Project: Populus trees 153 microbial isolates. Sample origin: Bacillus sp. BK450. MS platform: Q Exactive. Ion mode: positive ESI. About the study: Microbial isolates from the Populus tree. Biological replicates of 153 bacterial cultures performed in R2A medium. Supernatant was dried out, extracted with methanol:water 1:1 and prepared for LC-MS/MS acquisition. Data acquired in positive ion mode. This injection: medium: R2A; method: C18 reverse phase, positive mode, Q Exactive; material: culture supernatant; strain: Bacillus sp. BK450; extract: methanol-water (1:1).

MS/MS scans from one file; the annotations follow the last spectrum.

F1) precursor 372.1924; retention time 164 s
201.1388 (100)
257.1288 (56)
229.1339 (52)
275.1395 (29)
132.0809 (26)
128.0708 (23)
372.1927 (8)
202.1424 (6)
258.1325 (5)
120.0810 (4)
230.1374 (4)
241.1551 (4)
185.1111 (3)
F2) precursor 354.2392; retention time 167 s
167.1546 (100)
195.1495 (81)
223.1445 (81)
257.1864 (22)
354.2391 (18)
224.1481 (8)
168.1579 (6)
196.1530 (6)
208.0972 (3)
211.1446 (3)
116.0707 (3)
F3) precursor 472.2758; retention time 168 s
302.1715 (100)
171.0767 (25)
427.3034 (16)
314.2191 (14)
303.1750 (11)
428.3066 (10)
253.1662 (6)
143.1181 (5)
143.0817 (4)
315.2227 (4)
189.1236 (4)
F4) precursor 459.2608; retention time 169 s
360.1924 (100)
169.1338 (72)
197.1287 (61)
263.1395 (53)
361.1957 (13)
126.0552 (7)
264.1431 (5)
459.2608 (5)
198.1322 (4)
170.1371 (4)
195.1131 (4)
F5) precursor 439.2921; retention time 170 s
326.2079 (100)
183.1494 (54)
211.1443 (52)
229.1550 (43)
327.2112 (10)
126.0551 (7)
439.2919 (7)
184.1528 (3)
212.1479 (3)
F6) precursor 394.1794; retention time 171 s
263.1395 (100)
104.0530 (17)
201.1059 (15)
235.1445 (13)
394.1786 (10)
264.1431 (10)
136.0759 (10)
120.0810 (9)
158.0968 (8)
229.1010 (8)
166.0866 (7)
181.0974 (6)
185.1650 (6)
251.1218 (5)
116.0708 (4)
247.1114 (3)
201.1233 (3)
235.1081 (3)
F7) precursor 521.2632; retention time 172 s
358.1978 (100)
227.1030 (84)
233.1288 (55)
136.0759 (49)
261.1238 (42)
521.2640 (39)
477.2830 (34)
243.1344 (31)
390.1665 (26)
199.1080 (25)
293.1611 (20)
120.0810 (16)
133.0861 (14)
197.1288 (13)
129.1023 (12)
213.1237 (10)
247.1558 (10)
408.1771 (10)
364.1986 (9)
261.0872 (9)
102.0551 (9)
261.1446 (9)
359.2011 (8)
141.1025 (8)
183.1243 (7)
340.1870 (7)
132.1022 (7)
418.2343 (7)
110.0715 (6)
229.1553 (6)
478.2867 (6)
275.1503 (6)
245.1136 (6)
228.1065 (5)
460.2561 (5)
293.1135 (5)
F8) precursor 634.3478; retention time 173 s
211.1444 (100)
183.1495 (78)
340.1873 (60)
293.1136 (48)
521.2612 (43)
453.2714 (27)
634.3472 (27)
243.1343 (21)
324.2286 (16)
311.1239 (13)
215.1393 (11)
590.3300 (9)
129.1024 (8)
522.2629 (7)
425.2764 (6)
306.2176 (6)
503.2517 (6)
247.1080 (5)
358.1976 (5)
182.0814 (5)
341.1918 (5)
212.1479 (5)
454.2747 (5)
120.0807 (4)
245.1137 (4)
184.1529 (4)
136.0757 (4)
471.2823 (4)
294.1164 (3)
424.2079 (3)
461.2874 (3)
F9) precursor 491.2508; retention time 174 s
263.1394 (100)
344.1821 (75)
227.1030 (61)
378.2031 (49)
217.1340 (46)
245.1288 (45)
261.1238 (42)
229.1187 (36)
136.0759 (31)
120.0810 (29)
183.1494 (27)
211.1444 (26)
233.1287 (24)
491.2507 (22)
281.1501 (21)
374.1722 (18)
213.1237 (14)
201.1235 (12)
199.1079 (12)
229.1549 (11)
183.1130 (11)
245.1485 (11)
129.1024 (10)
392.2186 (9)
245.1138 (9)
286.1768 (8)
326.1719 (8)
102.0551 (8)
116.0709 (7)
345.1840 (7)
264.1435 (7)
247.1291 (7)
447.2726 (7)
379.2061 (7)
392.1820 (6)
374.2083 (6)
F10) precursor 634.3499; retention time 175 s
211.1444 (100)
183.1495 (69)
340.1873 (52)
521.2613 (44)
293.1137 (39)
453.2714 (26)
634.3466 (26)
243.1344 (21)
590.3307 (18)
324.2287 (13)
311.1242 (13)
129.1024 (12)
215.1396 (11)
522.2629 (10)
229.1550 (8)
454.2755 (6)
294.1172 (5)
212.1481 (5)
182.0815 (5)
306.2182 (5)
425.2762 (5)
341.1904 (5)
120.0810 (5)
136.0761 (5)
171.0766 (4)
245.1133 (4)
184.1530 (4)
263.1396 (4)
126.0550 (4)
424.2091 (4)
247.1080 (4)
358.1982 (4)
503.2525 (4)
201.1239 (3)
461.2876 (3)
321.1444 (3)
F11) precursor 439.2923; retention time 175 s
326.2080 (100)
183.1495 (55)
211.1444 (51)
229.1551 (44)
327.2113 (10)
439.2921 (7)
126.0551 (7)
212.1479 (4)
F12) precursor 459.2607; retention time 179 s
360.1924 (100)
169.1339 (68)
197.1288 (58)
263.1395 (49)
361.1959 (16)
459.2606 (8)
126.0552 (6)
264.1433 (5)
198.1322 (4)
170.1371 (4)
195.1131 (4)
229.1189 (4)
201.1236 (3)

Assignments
F1 (372.1924): C20H26N3O4+; most likely C20H25N3O4 as [M+H]+. No structure assigned. Class: Carboxylic acids and derivatives.
Annotated peaks: 120.0810 = C8H10N+; 128.0708 = C6H10NO2+; 132.0809 = C9H10N+; 201.1388 = C13H17N2+ (loss of C7H9NO4); 229.1339 = C14H17N2O+ (loss of C6H9NO3); 257.1288 = C15H17N2O2+ (loss of C5H9NO2); 275.1395 = C15H19N2O3+ (loss of C5H7NO); 372.1927 = precursor
F2 (354.2392): C18H32N3O4+; most likely C18H31N3O4 as [M+H]+. No structure assigned. Class: Carboxylic acids and derivatives.
Annotated peaks: 167.1546 = C10H19N2+ (loss of C8H13NO4); 195.1495 = C11H19N2O+ (loss of C7H13NO3); 223.1445 = C12H19N2O2+ (loss of C6H13NO2); 257.1864 = C13H25N2O3+ (loss of C5H7NO); 354.2391 = precursor
F3 (472.2758): No annotation.
F4 (459.2608): C24H35N4O5+; most likely C24H34N4O5 as [M+H]+. No structure assigned. Class: Polypeptides.
Annotated peaks: 126.0552 = C6H8NO2+; 169.1338 = C9H17N2O+; 197.1287 = C10H17N2O2+; 263.1395 = C14H19N2O3+ (loss of C10H16N2O2); 360.1924 = C19H26N3O4+ (loss of C5H9NO); 459.2608 = precursor
Structure candidates for C24H34N4O5 [M+H]+, most likely first: CC(C)C(N)C(=O)N1CCCC1C(=O)N1CCCC1C(=O)NC(Cc1ccccc1)C(=O)O (in silico) 0.23; none of these 0.77
F5 (439.2921): C22H39N4O5+; most likely C22H38N4O5 as [M+H]+. No structure assigned. Class: Polypeptides.
Annotated peaks: 126.0551 = C6H8NO2+; 183.1494 = C10H19N2O+; 211.1443 = C11H19N2O2+; 229.1550 = C11H21N2O3+; 326.2079 = C16H28N3O4+ (loss of C6H11NO); 439.2919 = precursor
Structure candidates for C22H38N4O5 [M+H]+, most likely first: CC(C)CC(N)C(=O)N1CCCC1C(=O)N1CCCC1C(=O)NC(CC(C)C)C(=O)O 0.09; CCC(C)C(N)C(=O)N1CCCC1C(=O)N1CCCC1C(=O)NC(CC(C)C)C(=O)O (in silico) 0.07; CCC(C)C(NC(=O)C1CCCN1C(=O)C1CCCN1C(=O)C(N)CC(C)C)C(=O)O (in silico) 0.04; CCC(C)C(N)C(=O)N1CCCC1C(=O)N1CCCC1C(=O)NC(C(=O)O)C(C)CC (in silico) 0.04; none of these 0.76
F6 (394.1794): Formula only (level 4): C19H27N3O4S, [M+H]+.
Annotated peaks: 104.0530 = C4H10NS+; 120.0810 = C8H10N+; 136.0759 = C8H10NO+; 158.0968 = C11H12N+; 166.0866 = C9H12NO2+; 181.0974 = C9H13N2O2+; 185.1650 = C10H21N2O+; 201.1059 = C9H17N2OS+ (loss of C10H11NO3); 235.1445 = C13H19N2O2+ (loss of C6H9NO2S); 251.1218 = C13H19N2OS+ (loss of C6H9NO3); 263.1395 = C14H19N2O3+ (loss of C5H9NOS); 394.1786 = precursor
F7 (521.2632): C25H37N4O8+; most likely C25H36N4O8 as [M+H]+. No structure assigned.
Annotated peaks: 102.0551 = C4H8NO2+; 110.0715 = C5H8N3+; 120.0810 = C8H10N+; 132.1022 = C6H14NO2+; 133.0861 = C6H13O3+; 136.0759 = C8H10NO+; 141.1025 = C7H13N2O+; 183.1243 = C8H15N4O+; 197.1288 = C10H17N2O2+; 199.1080 = C9H15N2O3+; 213.1237 = C10H17N2O3+; 227.1030 = C10H15N2O4+; 229.1553 = C11H21N2O3+; 233.1288 = C13H17N2O2+; 243.1344 = C11H19N2O4+; 245.1136 = C10H17N2O5+; 247.1558 = C13H19N4O+; 261.0872 = C13H13N2O4+; 261.1238 = C14H17N2O3+; 261.1446 = C11H21N2O5+; 293.1135 = C14H17N2O5+; 340.1870 = C16H26N3O5+ (loss of C9H11NO3); 358.1978 = C16H28N3O6+ (loss of C9H9NO2); 364.1986 = C16H30NO8+ (loss of C9H7N3); 390.1665 = C19H24N3O6+ (loss of C6H13NO2); 408.1771 = C19H26N3O7+ (loss of C6H11NO); 418.2343 = C22H32N3O5+ (loss of C3H5NO3); 521.2640 = precursor
F8 (634.3478): C31H48N5O9+; most likely C31H47N5O9 as [M+H]+. No structure assigned. Class: Polypeptides.
Annotated peaks: 120.0807 = C8H10N+; 182.0814 = C9H12NO3+; 183.1495 = C10H19N2O+; 211.1444 = C11H19N2O2+; 215.1393 = C10H19N2O3+; 243.1343 = C11H19N2O4+; 245.1137 = C10H17N2O5+; 247.1080 = C13H15N2O3+; 293.1136 = C14H17N2O5+; 306.2176 = C17H28N3O2+; 311.1239 = C14H19N2O6+; 324.2286 = C17H30N3O3+; 340.1873 = C16H26N3O5+; 358.1976 = C16H28N3O6+; 453.2714 = C22H37N4O6+ (loss of C9H11NO3); 503.2517 = C25H35N4O7+ (loss of C6H13NO2); 521.2612 = C25H37N4O8+ (loss of C6H11NO); 634.3472 = precursor
F9 (491.2508): C24H35N4O7+; most likely C24H34N4O7 as [M+H]+. No structure assigned.
Annotated peaks: 102.0551 = C4H8NO2+; 116.0709 = C5H10NO2+; 120.0810 = C8H10N+; 136.0759 = C8H10NO+; 183.1130 = C9H15N2O2+; 183.1494 = C10H19N2O+; 199.1079 = C9H15N2O3+; 201.1235 = C9H17N2O3+; 211.1444 = C11H19N2O2+; 213.1237 = C10H17N2O3+; 217.1340 = C13H17N2O+; 227.1030 = C10H15N2O4+; 229.1187 = C10H17N2O4+; 229.1549 = C11H21N2O3+; 233.1287 = C13H17N2O2+; 245.1138 = C10H17N2O5+; 245.1288 = C14H17N2O2+; 247.1291 = C10H19N2O5+; 261.1238 = C14H17N2O3+; 263.1394 = C14H19N2O3+; 281.1501 = C14H21N2O4+; 286.1768 = C13H24N3O4+; 326.1719 = C15H24N3O5+ (loss of C9H11NO2); 344.1821 = C15H26N3O6+ (loss of C9H9NO); 374.1722 = C19H24N3O5+ (loss of C5H11NO2); 374.2083 = C20H28N3O4+ (loss of C4H7NO3); 378.2031 = C19H28N3O5+ (loss of C5H7NO2); 392.1820 = C19H26N3O6+ (loss of C5H9NO); 392.2186 = C20H30N3O5+ (loss of C4H5NO2); 491.2507 = precursor
F10 (634.3499): Unassigned.
F11 (439.2923): C22H39N4O5+; most likely C22H38N4O5 as [M+H]+. No structure assigned. Class: Polypeptides.
Annotated peaks: 126.0551 = C6H8NO2+; 183.1495 = C10H19N2O+; 211.1444 = C11H19N2O2+; 229.1551 = C11H21N2O3+; 326.2080 = C16H28N3O4+ (loss of C6H11NO); 439.2921 = precursor
Structure candidates for C22H38N4O5 [M+H]+, most likely first: CC(C)CC(N)C(=O)N1CCCC1C(=O)N1CCCC1C(=O)NC(CC(C)C)C(=O)O 0.09; CCC(C)C(N)C(=O)N1CCCC1C(=O)N1CCCC1C(=O)NC(CC(C)C)C(=O)O (in silico) 0.07; CCC(C)C(NC(=O)C1CCCN1C(=O)C1CCCN1C(=O)C(N)CC(C)C)C(=O)O (in silico) 0.04; CCC(C)C(N)C(=O)N1CCCC1C(=O)N1CCCC1C(=O)NC(C(=O)O)C(C)CC (in silico) 0.04; none of these 0.76
F12 (459.2607): C24H35N4O5+; most likely C24H34N4O5 as [M+H]+. No structure assigned. Class: Polypeptides.
Annotated peaks: 126.0552 = C6H8NO2+; 169.1339 = C9H17N2O+; 197.1288 = C10H17N2O2+; 263.1395 = C14H19N2O3+ (loss of C10H16N2O2); 360.1924 = C19H26N3O4+ (loss of C5H9NO); 459.2606 = precursor
Structure candidates for C24H34N4O5 [M+H]+, most likely first: CC(C)C(N)C(=O)N1CCCC1C(=O)N1CCCC1C(=O)NC(Cc1ccccc1)C(=O)O (in silico) 0.23; none of these 0.77
